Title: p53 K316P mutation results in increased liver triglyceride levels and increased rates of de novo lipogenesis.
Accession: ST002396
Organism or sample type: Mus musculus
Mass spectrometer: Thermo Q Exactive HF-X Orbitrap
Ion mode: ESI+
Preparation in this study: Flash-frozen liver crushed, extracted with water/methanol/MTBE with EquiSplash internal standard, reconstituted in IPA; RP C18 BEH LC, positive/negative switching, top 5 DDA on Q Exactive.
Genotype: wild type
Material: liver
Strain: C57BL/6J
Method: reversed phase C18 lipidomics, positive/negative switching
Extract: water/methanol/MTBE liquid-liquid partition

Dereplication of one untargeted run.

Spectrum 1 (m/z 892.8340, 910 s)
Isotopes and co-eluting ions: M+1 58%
67.0547 [26] [C5H7+],
69.0704 [31] [C5H9+],
71.0862 [48] [C5H11+],
81.0704 [47] [C6H9+],
83.0861 [36] [C6H11+],
85.1019 [34] [C6H13+],
95.0859 [55] [C7H11+],
97.1017 [32] [C7H13+],
109.1011 [36] [C8H13+],
577.5201 [73] [C37H69O4+],
591.5337 [64],
593.5490 [95],
605.5478 [50],
619.5657 [100]
Identity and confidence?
triacylglycerol; TG 53:1; C56H106O6; [M+NH4]+. Sum composition; the individual chains are not resolved.

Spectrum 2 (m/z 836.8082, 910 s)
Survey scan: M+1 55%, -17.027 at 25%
60.9984 [21],
69.0705 [62] [C5H9+],
71.0861 [64] [C5H11+],
81.0704 [16] [C6H9+],
83.0861 [57] [C6H11+],
85.1017 [44] [C6H13+],
95.0859 [26] [C7H11+],
97.1015 [52] [C7H13+],
109.1014 [16] [C8H13+],
111.1172 [24] [C8H15+],
184.0727 [16],
537.5270 [25] [C35H69O3+],
551.5024 [33],
563.5416 [100] [C37H71O3+]
What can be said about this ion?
Likely formula C53H102O5 ([M+NH4]+, ion C53H106NO5+).

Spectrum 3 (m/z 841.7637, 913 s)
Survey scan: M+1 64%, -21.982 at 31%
60.9994 [2],
63.9288 [1],
69.0706 [2] [C5H9+],
71.0862 [4] [C5H11+],
83.0862 [2] [C6H11+],
85.1019 [3] [C6H13+],
95.0861 [1] [C7H11+],
97.1018 [2] [C7H13+],
169.1772 [1],
302.2095 [2],
563.5411 [2],
585.5208 [3],
620.9182 [1],
841.7634 [100] [C53H102NaO5+ (precursor)]
What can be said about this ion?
Ion formula probably C53H102NaO5+.

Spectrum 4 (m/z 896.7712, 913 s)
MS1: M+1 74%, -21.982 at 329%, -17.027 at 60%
67.0550 [33] [C5H7+],
69.0703 [11] [C5H9+],
71.0862 [12] [C5H11+],
79.0549 [12] [C6H7+],
81.0706 [44] [C6H9+],
83.0860 [16] [C6H11+],
95.0860 [43] [C7H11+],
109.1016 [26] [C8H13+],
121.1013 [14] [C9H13+],
123.1170 [11] [C9H15+],
263.2367 [11],
575.4996 [16],
599.5040 [100] [C39H67O4+],
601.5125 [16]
Best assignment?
Ion formula probably C57H102NO6+.

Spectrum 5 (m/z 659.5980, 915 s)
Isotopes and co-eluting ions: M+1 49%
55.0550 [33] [C4H7+],
57.0707 [27] [C4H9+],
67.0550 [36] [C5H7+],
69.0706 [59] [C5H9+],
81.0706 [62] [C6H9+],
83.0862 [57] [C6H11+],
95.0861 [74] [C7H11+],
97.1018 [46] [C7H13+],
109.1016 [41] [C8H13+],
111.1175 [19] [C8H15+],
121.1017 [25] [C9H13+],
123.1172 [19] [C9H15+],
135.1170 [23] [C10H15+],
659.5986 [100] [C43H79O4+ (precursor)]
What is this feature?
Composition C43H79O4+; not identified further.

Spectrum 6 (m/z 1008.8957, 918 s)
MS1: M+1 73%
71.0862 [22] [C5H11+],
81.0705 [51] [C6H9+],
83.0862 [24] [C6H11+],
91.0548 [28] [C7H7+],
93.0704 [29] [C7H9+],
95.0861 [66] [C7H11+],
97.1018 [23] [C7H13+],
109.1016 [34] [C8H13+],
119.0861 [23] [C9H11+],
133.1013 [22] [C10H13+],
203.1798 [31] [C15H23+],
269.2273 [25] [C20H29+],
425.3986 [24],
687.6286 [100] [C45H83O4+]
What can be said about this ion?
Composition C65H118NO6+; not identified further.

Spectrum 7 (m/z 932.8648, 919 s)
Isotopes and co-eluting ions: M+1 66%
67.0549 [16] [C5H7+],
69.0705 [29] [C5H9+],
81.0704 [32] [C6H9+],
83.0863 [28] [C6H11+],
95.0860 [36] [C7H11+],
97.1019 [21] [C7H13+],
109.1013 [24] [C8H13+],
214.9485 [27],
577.5210 [21] [C37H69O4+],
603.5350 [40] [C39H71O4+],
605.5503 [25] [C39H73O4+],
631.5690 [28] [C41H75O4+],
633.5823 [100] [C41H77O4+],
659.5963 [21]
Best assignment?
triacylglycerol; TG 56:2; C59H110O6; [M+NH4]+.

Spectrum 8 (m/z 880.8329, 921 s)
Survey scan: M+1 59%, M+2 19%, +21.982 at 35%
67.0549 [9] [C5H7+],
69.0706 [8] [C5H9+],
71.0862 [35] [C5H11+],
81.0704 [19] [C6H9+],
83.0862 [14] [C6H11+],
85.1017 [24] [C6H13+],
95.0860 [26] [C7H11+],
97.1017 [14] [C7H13+],
109.1012 [20] [C8H13+],
123.1171 [10] [C9H15+],
239.2372 [10] [C16H31O+],
551.5008 [15],
579.5349 [100] [C37H71O4+],
607.5662 [73] [C39H75O4+]
Best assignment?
Lipid: TG 52:0 (C55H106O6, [M+NH4]+).

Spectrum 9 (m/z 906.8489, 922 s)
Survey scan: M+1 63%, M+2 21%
67.0548 [18] [C5H7+],
69.0703 [19] [C5H9+],
71.0862 [30] [C5H11+],
81.0704 [34] [C6H9+],
83.0858 [28] [C6H11+],
85.1016 [24] [C6H13+],
95.0860 [47] [C7H11+],
97.1015 [24] [C7H13+],
109.1015 [25] [C8H13+],
265.2547 [11],
577.5192 [49] [C37H69O4+],
605.5506 [100] [C39H73O4+],
607.5662 [77] [C39H75O4+],
633.5812 [48]
Best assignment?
Lipid: TG 54:1 (C57H108O6, [M+NH4]+).

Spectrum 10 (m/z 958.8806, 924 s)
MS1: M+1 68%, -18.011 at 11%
67.0548 [24] [C5H7+],
69.0705 [20] [C5H9+],
71.0861 [19] [C5H11+],
81.0704 [62] [C6H9+],
83.0861 [26] [C6H11+],
95.0859 [54] [C7H11+],
97.1017 [23] [C7H13+],
109.1015 [26] [C8H13+],
135.1168 [18] [C10H15+],
214.8070 [25],
214.8260 [18],
601.5186 [81],
659.5971 [78],
661.6122 [100]
What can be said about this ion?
Level 3: TG 58:3 | C61H112O6 | [M+NH4]+.

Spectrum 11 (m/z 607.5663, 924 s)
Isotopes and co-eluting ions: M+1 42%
57.0706 [73] [C4H9+],
67.0549 [17] [C5H7+],
69.0706 [17] [C5H9+],
71.0862 [69] [C5H11+],
81.0705 [35] [C6H9+],
83.0860 [25] [C6H11+],
85.1017 [47] [C6H13+],
95.0860 [50] [C7H11+],
97.1017 [28] [C7H13+],
109.1015 [29] [C8H13+],
111.1175 [11] [C8H15+],
123.1173 [16] [C9H15+],
214.8045 [22],
607.5659 [100] [C39H75O4+ (precursor)]
What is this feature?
Composition C39H75O4+; not identified further.

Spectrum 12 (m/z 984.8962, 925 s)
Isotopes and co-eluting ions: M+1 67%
69.0705 [17] [C5H9+],
81.0705 [41] [C6H9+],
83.0860 [15] [C6H11+],
93.0703 [12] [C7H9+],
95.0859 [49] [C7H11+],
97.1017 [20] [C7H13+],
109.1018 [23] [C8H13+],
121.1014 [18] [C9H13+],
123.1171 [13] [C9H15+],
135.1166 [12] [C10H15+],
302.1644 [12],
599.5050 [53] [C39H67O4+],
685.6076 [15],
687.6288 [100] [C45H83O4+]
Annotation?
Level 3: TG 60:4 | C63H114O6 | [M+NH4]+.

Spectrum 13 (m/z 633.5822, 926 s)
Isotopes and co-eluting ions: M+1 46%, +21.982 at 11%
55.0550 [20] [C4H7+],
57.0706 [51] [C4H9+],
67.0549 [32] [C5H7+],
69.0706 [41] [C5H9+],
71.0862 [46] [C5H11+],
81.0704 [45] [C6H9+],
83.0861 [41] [C6H11+],
85.1018 [29] [C6H13+],
95.0861 [57] [C7H11+],
97.1015 [36] [C7H13+],
109.1013 [36] [C8H13+],
121.1012 [19] [C9H13+],
214.8235 [19],
633.5806 [100] [C41H77O4+ (precursor)]
What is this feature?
Ion formula probably C41H77O4+.

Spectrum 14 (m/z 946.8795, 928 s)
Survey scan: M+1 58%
69.0705 [30] [C5H9+],
71.0860 [27] [C5H11+],
81.0705 [54] [C6H9+],
83.0859 [34] [C6H11+],
85.1017 [26] [C6H13+],
95.0860 [58] [C7H11+],
97.1016 [26] [C7H13+],
109.1015 [40] [C8H13+],
214.7654 [26],
214.7899 [32],
603.5349 [32] [C39H71O4+],
619.5663 [25] [C40H75O4+],
647.5988 [100] [C42H79O4+],
673.6129 [38] [C44H81O4+]
Identity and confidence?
Composition C60H116NO6+; not identified further.

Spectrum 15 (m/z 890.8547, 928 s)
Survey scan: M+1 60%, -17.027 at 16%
69.0706 [50] [C5H9+],
71.0862 [100] [C5H11+],
81.0705 [31] [C6H9+],
83.0860 [55] [C6H11+],
85.1017 [73] [C6H13+],
95.0860 [27] [C7H11+],
97.1017 [51] [C7H13+],
99.1174 [15] [C7H15+],
109.1020 [21] [C8H13+],
111.1174 [25] [C8H15+],
563.5402 [30] [C37H71O3+],
591.5714 [77] [C39H75O3+],
603.5333 [18],
617.5692 [12]
Best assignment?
Ion formula probably C57H112NO5+.

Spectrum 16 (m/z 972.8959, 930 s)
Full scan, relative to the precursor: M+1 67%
69.0705 [24] [C5H9+],
71.0863 [29] [C5H11+],
81.0704 [57] [C6H9+],
83.0859 [25] [C6H11+],
93.0702 [15] [C7H9+],
95.0860 [57] [C7H11+],
97.1016 [25] [C7H13+],
109.1015 [30] [C8H13+],
121.1012 [23] [C9H13+],
135.1165 [19] [C10H15+],
601.5189 [81],
603.5305 [13],
673.6131 [86] [C44H81O4+],
675.6276 [100]
Best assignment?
Lipid: TG 59:3 (C62H114O6, [M+NH4]+).

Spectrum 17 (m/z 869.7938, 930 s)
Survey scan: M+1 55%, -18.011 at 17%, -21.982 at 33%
60.9992 [2],
71.0861 [4] [C5H11+],
81.0704 [2] [C6H9+],
83.0860 [2] [C6H11+],
85.1016 [4] [C6H13+],
95.0863 [1] [C7H11+],
97.1016 [2] [C7H13+],
111.1173 [1] [C8H15+],
150.0066 [1],
302.1613 [3],
400.9283 [1],
533.2473 [1],
643.5362 [2],
869.7932 [100] [C55H106NaO5+ (precursor)]
What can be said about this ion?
Ion formula probably C55H106NaO5+.

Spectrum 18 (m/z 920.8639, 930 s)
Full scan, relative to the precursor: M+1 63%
69.0704 [35] [C5H9+],
71.0861 [52] [C5H11+],
81.0706 [63] [C6H9+],
83.0861 [42] [C6H11+],
85.1015 [41] [C6H13+],
95.0860 [92] [C7H11+],
97.1019 [35] [C7H13+],
109.1016 [46] [C8H13+],
214.8619 [49],
577.5190 [40] [C37H69O4+],
605.5519 [59] [C39H73O4+],
619.5654 [75],
621.5816 [100] [C40H77O4+],
647.5999 [57] [C42H79O4+]
Identity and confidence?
[M+NH4]+ of TG 55:1, C58H110O6 (rule-based lipid annotation).

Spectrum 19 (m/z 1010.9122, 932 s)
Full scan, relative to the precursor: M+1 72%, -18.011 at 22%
71.0859 [32] [C5H11+],
81.0703 [51] [C6H9+],
83.0861 [35] [C6H11+],
85.1015 [25] [C6H13+],
91.0547 [45] [C7H7+],
95.0859 [68] [C7H11+],
97.1016 [31] [C7H13+],
105.0701 [28] [C8H9+],
109.1017 [35] [C8H13+],
119.0858 [29] [C9H11+],
121.1014 [26] [C9H13+],
133.1015 [38] [C10H13+],
203.1804 [36] [C15H23+],
689.6434 [100]
What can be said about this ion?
Level 3: TG 62:5 | C65H116O6 | [M+NH4]+.

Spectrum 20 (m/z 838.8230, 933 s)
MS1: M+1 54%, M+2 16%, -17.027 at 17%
61.0017 [12],
71.0861 [100] [C5H11+],
85.1017 [66] [C6H13+],
95.0856 [12] [C7H11+],
99.1173 [12] [C7H15+],
109.1019 [7] [C8H13+],
113.1325 [11] [C8H17+],
176.8693 [7],
184.0727 [11],
361.0376 [7],
537.5225 [13],
551.5006 [28],
565.5557 [69] [C37H73O3+],
703.7995 [7]
Best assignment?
Ion formula probably C53H108NO5+.
